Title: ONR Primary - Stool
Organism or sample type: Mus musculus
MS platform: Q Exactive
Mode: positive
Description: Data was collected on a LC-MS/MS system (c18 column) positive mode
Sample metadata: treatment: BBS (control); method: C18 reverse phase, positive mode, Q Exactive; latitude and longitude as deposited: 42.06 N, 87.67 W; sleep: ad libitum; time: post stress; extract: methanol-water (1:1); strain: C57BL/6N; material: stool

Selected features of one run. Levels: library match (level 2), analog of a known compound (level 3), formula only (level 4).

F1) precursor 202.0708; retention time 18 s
'70.0654','5' C4H8N+;'72.0810','4' C4H10N+;'81.0335','2';'84.0444','2';'84.0809','8' C5H10N+;'86.0602','3' C4H8NO+;'98.0599','2';'100.0757','4' C5H10NO+;'102.0549','22' C4H8NO2+;'114.0552','2';'114.0912','3' C6H12NO+ (C2O4 lost);'116.0706','3' C5H10NO2+ (C3H2O3 lost);'120.0805','2';'128.0705','42' C6H10NO2+ (C2H2O3 lost);'128.1066','2';'133.0344','6';'142.0499','9' C6H8NO3+ (C2H4O2 lost);'142.0862','10';'143.0189','2';'143.0807','2';'156.0654','63' C7H10NO3+ (CH2O2 lost);'156.1010','3';'156.9746','8';'157.0342','2';'157.0695','2';'161.0294','10';'174.9854','4';'179.9906','20';'184.0788','2';'184.0967','5';'184.9695','2';'185.1644','2';'191.9898','3';'192.9859','3';'198.0013','7';'202.0708','100' C8H12NO5+ precursor
-> Ion formula C8H12NO5+; adduct and structure open.

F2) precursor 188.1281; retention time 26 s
'55.0546','5' C4H7+;'70.0654','20' C4H8N+;'72.0810','8' C4H10N+;'74.0602','9';'82.0651','8' C5H8N+;'83.0492','5' C5H7O+;'84.0444','12' C4H6NO+;'84.0808','15' C5H10N+;'86.0600','15' C4H8NO+;'86.0965','9' C5H12N+;'88.0217','3';'98.0600','6' C5H8NO+ (C4H10O2 lost);'100.0756','14' C5H10NO+ (C4H8O2 lost);'101.0597','10' C5H9O2+ (C4H9NO lost);'110.0600','4' C6H8NO+ (C3H10O2 lost);'112.0756','4' C6H10NO+ (C3H8O2 lost);'114.0548','6';'114.0912','5' C6H12NO+ (C3H6O2 lost);'116.0705','10' C5H10NO2+ (C4H8O lost);'118.0649','7';'124.0757','7' C7H10NO+ (C2H8O2 lost);'124.1120','8';'126.0913','5' C7H12NO+ (C2H6O2 lost);'128.0704','38' C6H10NO2+ (C3H8O lost);'128.1066','4' C7H14NO+ (C2H4O2 lost);'130.0859','8';'142.0321','6';'142.0498','6';'142.0862','32' C7H12NO2+ (C2H6O lost);'142.1226','100' C8H16NO+ (CH2O2 lost);'143.1261','4';'146.0600','17';'170.0630','21';'170.0811','16';'170.1171','12' C9H16NO2+ (H2O lost);'188.1275','23' C9H18NO3+ precursor
-> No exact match. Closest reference: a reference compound, CCC=CC(=O)NC(C(=O)O)C(C)C ([M+H]+ 200.1281), shifted by -12.0000 (-C). Ion C9H18NO3+, neutral C9H17NO3. The scaffold is a hypothesis.

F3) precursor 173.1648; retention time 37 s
'57.0705','7' C4H9+;'70.0654','3';'72.0810','45' C4H10N+;'84.0808','13' C5H10N+ (C4H11NO lost);'85.0648','9' C5H9O+ (C4H12N2 lost);'86.0963','8' C5H12N+ (C4H9NO lost);'99.0917','7' C5H11N2+ (C4H10O lost);'100.0756','18' C5H10NO+ (C4H11N lost);'114.0915','6' C6H12NO+ (C3H9N lost);'117.1023','2';'122.0192','2';'127.0867','2';'131.0857','3';'146.0601','3';'150.0144','2';'156.1383','100' C9H18NO+ (NH3 lost);'157.1422','3';'173.1650','21' C9H21N2O+ precursor
-> Likely formula C9H20N2O ([M+H]+, ion C9H21N2O+). Likely class: Carboximidic acids and derivatives.

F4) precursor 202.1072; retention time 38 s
'69.0337','2' C4H5O+;'70.0654','78' C4H8N+;'84.0807','7';'86.0964','12';'87.0441','9' C4H7O2+;'114.0550','35' C5H8NO2+ (C4H8O2 lost);'116.0705','100' C5H10NO2+ (C4H6O2 lost);'132.1018','7';'138.0913','23' C8H12NO+ (CH2O2 + H2O lost);'142.0862','3' C7H12NO2+ (C2H4O2 lost);'156.1020','23' C8H14NO2+ (CH2O2 lost);'156.1387','14';'184.0966','26' C9H14NO3+ (H2O lost);'202.1071','39' C9H16NO4+ precursor
-> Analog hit: 3-hydroxypentanoyl proline | CCC(O)CC(=O)N1CCCC1C(=O)O | [M+H]+ | delta -14.0157 | -CH2. Ion C9H16NO4+, neutral C9H15NO4. Probably one CH2 fewer (demethylated form or lower homolog); the site is not known. Treat the relationship as a lead only.

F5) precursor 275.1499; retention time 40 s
'51.9116','6';'70.0656','15' C4H8N+;'84.0811','43' C5H10N+;'86.0969','8' C5H12N+;'98.0604','6' C5H8NO+;'107.0493','13' C7H7O+;'110.0712','61' C5H8N3+;'112.0396','14' C5H6NO2+;'114.0376','13';'116.0708','13' C5H10NO2+;'127.0980','34' C5H11N4+;'157.0433','13';'165.0546','8';'215.0803','7';'215.1173','53' C13H15N2O+ (CH4N2O lost);'240.1162','8';'257.1390','97' C14H17N4O+ (H2O lost);'258.1231','7' C14H16N3O2+ (NH3 lost);'275.1501','100' C14H19N4O2+ precursor
-> Ion formula C14H19N4O2+; adduct and structure open.

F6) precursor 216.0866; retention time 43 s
'70.0657','22' C4H8N+;'84.0811','5' C5H10N+;'84.9599','5';'96.0445','22' C5H6NO+;'104.0344','16' C3H6NO3+;'113.0595','4';'121.0647','100' C8H9O+ (CH5NO4 lost);'142.0869','3';'170.0816','18' C8H12NO3+ (CH2O2 lost);'170.1184','5';'198.0760','7' C9H12NO4+ (H2O lost);'198.1133','4';'216.0858','5' C9H14NO5+ precursor
-> Likely formula C9H13NO5 ([M+H]+, ion C9H14NO5+). Likely class: Carboxylic acids and derivatives.
Possible structures for C9H13NO5 [M+H]+ (probability): Succinyl-L-proline, O=C(O)CCC(=O)N1CCCC1C(=O)O, p=0.17; not listed, p=0.83

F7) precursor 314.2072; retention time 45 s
'56.0500','3';'68.8838','3';'69.0251','3';'70.0654','100' C4H8N+;'71.0689','3';'72.0812','4';'83.0602','3';'84.0808','12' C5H10N+;'95.0599','4' C5H7N2+;'100.0753','5' C5H10NO+;'110.0711','82' C5H8N3+;'116.0709','4' C5H10NO2+;'152.1074','5' C9H14NO+;'156.0768','46' C6H10N3O2+;'171.0763','4' C7H11N2O3+;'172.1803','4' C9H22N3+;'212.9112','4';'215.1388','65' C10H19N2O3+ (C5H9NO lost);'268.1647','18' C13H22N3O3+ (C2H6O lost);'275.3334','4';'297.1802','24' C15H25N2O4+ (NH3 lost);'298.1865','4';'314.2065','65' C15H28N3O4+ precursor
-> Likely formula C15H27N3O4 ([M+H]+, ion C15H28N3O4+).

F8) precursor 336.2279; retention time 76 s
'60.0559','9';'69.0845','4';'100.0759','5' C5H10NO+;'102.0548','23' C4H8NO2+;'107.0490','9' C7H7O+;'114.0917','6' C6H12NO+;'123.0791','12' C6H9N3+•;'206.1172','100' C12H16NO2+;'276.1345','7';'300.9926','5';'336.2285','64' C18H30N3O3+ precursor
-> Likely formula C18H29N3O3 ([M+H]+, ion C18H30N3O3+).
Possible structures for C18H29N3O3 [M+H]+ (probability): CC(=O)NCCCCNCCCNC(=O)CCc1ccc(O)cc1 (in silico), p=0.17; CC(=O)NCCCNCCCCNC(=O)CCc1ccc(O)cc1 (in silico), p=0.04; not listed, p=0.79

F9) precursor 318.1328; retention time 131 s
'77.9016','3';'84.0807','10' C5H10N+;'110.0711','3';'134.0603','3';'152.0703','21' C8H10NO2+;'252.8463','3';'254.1184','3';'263.3246','3';'272.1277','12' C16H18NO3+ (CH2O2 lost);'277.1297','4';'300.1226','100' C17H18NO4+ (H2O lost);'301.1268','5';'307.3448','3';'318.1315','40' C17H20NO5+ precursor
-> Likely formula C17H19NO5 ([M+H]+, ion C17H20NO5+).

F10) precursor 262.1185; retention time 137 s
'70.0654','14' C4H8N+;'84.0808','5' C5H10N+;'86.0963','3';'91.0539','2';'113.0708','18' C5H9N2O+;'115.0862','3';'116.0706','17' C5H10NO2+;'120.0806','20' C8H10N+;'147.1154','2';'150.0546','3';'191.0815','3';'198.1497','5';'205.0967','2';'212.2320','2';'234.1234','100' C12H16N3O2+ (CO lost);'235.1266','2';'262.1199','22' C13H16N3O3+ precursor
-> Tentative composition C13H16N3O3+.

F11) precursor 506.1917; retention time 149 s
'58.0188','2';'62.9805','2';'70.0654','5' C4H8N+;'109.9437','3';'111.9037','3';'116.0702','3';'119.0727','34' C8H9N+•;'120.0813','3';'136.0759','23' C8H10NO+;'146.0599','6' C9H8NO+;'223.0392','3';'252.1019','11' C16H14NO2+;'254.1168','12' C16H16NO2+;'255.0665','3';'269.1284','51' C16H17N2O2+;'298.1068','11' C17H16NO4+;'315.1334','100' C17H19N2O4+;'316.1370','6';'422.7995','3';'461.1724','5' C26H25N2O6+ (CH3NO lost);'462.1787','4';'478.1980','14' C26H28N3O6+ (CO lost)
-> Likely formula C27H27N3O7 ([M+H]+, ion C27H28N3O7+). Likely class: Carboxylic acids and derivatives.

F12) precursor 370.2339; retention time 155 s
'70.0654','3' C4H8N+;'72.0813','2';'82.9576','1';'83.0606','1';'84.0809','8' C5H10N+;'86.0968','2' C5H12N+;'95.0605','7' C5H7N2+;'110.0712','50' C5H8N3+;'112.0868','5' C5H10N3+;'120.0054','1';'156.0768','21' C6H10N3O2+;'267.1507','2';'307.2002','2';'324.2279','24' C17H30N3O3+ (CH2O2 lost);'353.2082','1';'370.2336','100' C18H32N3O5+ precursor
-> Tentative composition C18H32N3O5+. Likely class: Carboxylic acids and derivatives.

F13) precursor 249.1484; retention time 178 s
'81.0700','19' C6H9+;'91.0543','9' C7H7+;'93.0697','7' C7H9+;'95.0855','23' C7H11+;'105.0700','23' C8H9+;'107.0856','37' C8H11+;'119.0852','32' C9H11+;'121.1013','15' C9H13+;'123.0804','6' C8H11O+;'133.0650','8' C9H9O+;'133.1009','17' C10H13+;'135.0437','8';'143.0856','17' C11H11+;'145.1009','24' C11H13+;'147.0808','7' C10H11O+;'149.0961','15';'150.1275','16';'157.1009','6' C12H13+ (C3H8O3 lost);'159.1170','7' C12H15+ (C3H6O3 lost);'161.0962','6' C11H13O+ (C4H8O2 lost);'161.1327','21' C12H17+ (C3H4O3 lost);'163.1119','19';'165.0910','18';'171.1169','8' C13H15+ (C2H6O3 lost);'175.1114','7' C12H15O+ (C3H6O2 lost);'175.1484','7' C13H19+ (C2H2O3 lost);'185.1322','25' C14H17+ (CH2O2 + H2O lost);'187.1115','6';'189.0917','6' C12H13O2+ (C3H8O lost);'189.1274','63' C13H17O+ (C2H4O2 lost);'203.1066','15' C13H15O2+ (C2H6O lost);'203.1427','56' C14H19O+ (CH2O2 lost);'205.1220','6';'231.1018','9';'231.1375','81' C15H19O2+ (H2O lost);'249.1465','100' C15H21O3+ precursor
-> Level 3: C15H20O3 | [M+H]+ | parthenolide or isomer | C=C1C(=O)OC2C1CCC(C)=CCCC1(C)OC21 The isomer Terrecyclic Acid (C=C1C(=O)CC2C3CCC(C(=O)O)C12CC3(C)C) fits about as well. Class: Lipids and lipid-like molecules / Prenol lipids.

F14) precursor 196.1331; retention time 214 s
'67.0545','3';'69.0702','2';'70.0654','100' C4H8N+;'72.9375','8';'79.0545','3';'81.0700','20' C6H9+;'93.0697','10' C7H9+;'95.0855','8' C7H11+;'107.0856','5' C8H11+ (C3H7NO2 lost);'113.9637','38';'131.9743','20';'133.1010','3';'135.1167','9' C10H15+ (CH3NO2 lost);'177.1274','5';'196.1328','7' C11H18NO2+ precursor
-> Ion formula C11H18NO2+; adduct and structure open.
Possible structures for C11H19NO3 [M+H-H2O]+ (probability): 1-(4-methylpentanoyl)pyrrolidine-2-carboxylic acid, CC(C)CCC(=O)N1CCCC1C(=O)O (in silico), p=0.08; 1-hexanoylpyrrolidine-2-carboxylic acid, CCCCCC(=O)N1CCCC1C(=O)O, p=0.06; not listed, p=0.86

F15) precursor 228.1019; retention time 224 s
'56.9945','3';'57.0707','3' C4H9+;'62.0248','3';'67.0546','6' C5H7+;'84.0449','4' C4H6NO+;'86.0968','6';'145.1004','6' C11H13+ (C3HNO2 lost);'180.0811','8' C13H10N+ (CH4O2 lost);'182.0964','83' C13H12N+ (CH2O2 lost);'228.1022','100' C14H14NO2+ precursor
-> Likely formula C14H13NO2 ([M+H]+, ion C14H14NO2+).
Possible structures for C14H13NO2 [M+H]+ (probability): 1-(4-aminophenyl)-2-hydroxy-2-phenylethanone, Nc1ccc(C(=O)C(O)c2ccccc2)cc1, p=0.10; 2-[4-(4-aminophenyl)phenyl]acetic acid, Nc1ccc(-c2ccc(CC(=O)O)cc2)cc1, p=0.04; not listed, p=0.86

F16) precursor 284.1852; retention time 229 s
'56.9465','20';'69.0701','24' C5H9+;'75.1063','26';'81.0701','38' C6H9+;'83.0854','23' C6H11+;'84.0808','62' C5H10N+;'86.0965','31' C5H12N+;'136.1111','24' C9H14N+;'157.1006','28' C12H13+;'171.1170','26' C13H15+;'252.1599','47' C14H22NO3+ (CH4O lost);'266.1750','100' C15H24NO3+ (H2O lost);'270.0512','62';'284.1868','53' C15H26NO4+ precursor
-> Ion formula C15H26NO4+; adduct and structure open.

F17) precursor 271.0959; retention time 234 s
'65.9402','2';'81.0700','4' C6H9+;'84.0809','3';'85.9337','2';'93.0695','4' C7H9+;'95.0858','3';'107.0493','6' C7H7O+;'107.0854','5' C8H11+;'121.1015','3';'128.9465','2';'131.0859','3';'141.1272','3';'145.1012','4';'155.0855','3';'159.0803','5' C11H11O+;'161.1334','4';'168.0800','3';'169.1013','3';'173.1327','4';'183.0803','3';'197.1329','3';'200.1433','2';'211.0751','100' C14H11O2+ (C2H4O2 lost);'212.0779','4';'233.8597','2';'253.0859','22' C16H13O3+ (H2O lost);'253.1964','11';'271.0959','43' C16H15O4+ precursor
-> Ion formula C16H15O4+; adduct and structure open.

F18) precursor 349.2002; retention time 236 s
'57.0701','5' C4H9+;'67.0549','7' C5H7+;'79.0545','7' C6H7+;'81.0698','8' C6H9+;'109.1012','8' C8H13+;'135.0809','6' C9H11O+;'145.1016','9' C11H13+;'147.1167','7' C11H15+;'153.0906','6' C9H13O2+;'159.1181','6';'160.9481','7';'166.0869','6';'194.1173','7';'239.1804','6' C18H23+;'257.1899','23' C18H25O+ (C2H4O4 lost);'285.1850','29' C19H25O2+ (CH2O2 + H2O lost);'303.1944','58' C19H27O3+ (CH2O2 lost);'330.2059','12';'331.1890','12' C20H27O4+ (H2O lost);'349.2004','100' C20H29O5+ precursor
-> Ion formula C20H29O5+; adduct and structure open.
